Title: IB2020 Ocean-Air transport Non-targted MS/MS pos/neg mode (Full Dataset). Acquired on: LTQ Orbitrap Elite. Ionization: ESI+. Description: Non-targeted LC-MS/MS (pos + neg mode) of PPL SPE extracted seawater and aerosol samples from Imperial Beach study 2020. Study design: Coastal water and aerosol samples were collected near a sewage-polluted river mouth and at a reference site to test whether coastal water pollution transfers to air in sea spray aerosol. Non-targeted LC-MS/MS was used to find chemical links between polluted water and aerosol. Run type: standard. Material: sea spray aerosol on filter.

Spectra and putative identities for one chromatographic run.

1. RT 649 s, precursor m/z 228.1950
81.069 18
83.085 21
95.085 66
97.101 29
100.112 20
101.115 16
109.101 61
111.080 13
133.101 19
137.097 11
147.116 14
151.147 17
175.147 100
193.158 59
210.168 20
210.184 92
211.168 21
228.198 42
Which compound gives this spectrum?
Ion formula C13H26NO2+; adduct and structure open. Likely class: Fatty Acyls.
Annotated peaks: 81.069: C6H9+; 83.085: C6H11+; 95.085: C7H11+; 97.101: C7H13+; 100.112: C6H14N+; 109.101: C8H13+; 111.080: C7H11O+; 133.101: C10H13+ (C3H13NO2 lost); 147.116: C11H15+ (C2H11NO2 lost); 151.147: C11H19+ (C2H7NO2 lost); 175.147: C13H19+ (2 H2O + NH3 lost); 193.158: C13H21O+ (H2O + NH3 lost); 210.184: C13H24NO+ (H2O lost); 211.168: C13H23O2+ (NH3 lost)

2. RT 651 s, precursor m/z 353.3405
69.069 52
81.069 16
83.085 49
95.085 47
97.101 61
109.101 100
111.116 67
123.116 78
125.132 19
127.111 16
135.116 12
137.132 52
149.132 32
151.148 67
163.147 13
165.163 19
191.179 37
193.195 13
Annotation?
Likely formula C23H44O2 ([M+H]+, ion C23H45O2+).
Annotated peaks: 69.069: C5H9+; 81.069: C6H9+; 83.085: C6H11+; 95.085: C7H11+; 97.101: C7H13+; 109.101: C8H13+; 111.116: C8H15+; 123.116: C9H15+; 125.132: C9H17+; 127.111: C8H15O+; 135.116: C10H15+; 137.132: C10H17+; 149.132: C11H17+; 151.148: C11H19+; 163.147: C12H19+; 165.163: C12H21+; 191.179: C14H23+; 193.195: C14H25+

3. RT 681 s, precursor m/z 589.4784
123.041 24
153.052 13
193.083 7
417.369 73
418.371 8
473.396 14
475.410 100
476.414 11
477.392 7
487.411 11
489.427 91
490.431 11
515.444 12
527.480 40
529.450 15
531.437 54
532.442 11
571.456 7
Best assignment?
Unassigned.

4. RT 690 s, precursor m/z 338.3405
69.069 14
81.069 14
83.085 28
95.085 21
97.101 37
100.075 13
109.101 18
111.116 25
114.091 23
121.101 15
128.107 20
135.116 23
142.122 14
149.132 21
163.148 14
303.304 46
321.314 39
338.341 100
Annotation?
FA 22:1 amide, C22H43NO, [M+H]+ (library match). (fatty acid amide).
Annotated peaks: 69.069: C5H9+; 81.069: C6H9+; 83.085: C6H11+; 95.085: C7H11+; 97.101: C7H13+; 100.075: C5H10NO+; 109.101: C8H13+; 111.116: C8H15+; 114.091: C6H12NO+; 121.101: C9H13+; 128.107: C7H14NO+; 135.116: C10H15+; 142.122: C8H16NO+; 149.132: C11H17+; 163.148: C12H19+; 303.304: C22H39+ (H2O + NH3 lost); 321.314: C22H41O+ (NH3 lost); 338.341: precursor

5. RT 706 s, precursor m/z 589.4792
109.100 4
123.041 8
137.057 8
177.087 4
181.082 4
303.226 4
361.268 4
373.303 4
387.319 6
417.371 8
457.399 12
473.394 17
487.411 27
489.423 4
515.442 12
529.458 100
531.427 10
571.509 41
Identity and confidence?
Unassigned.
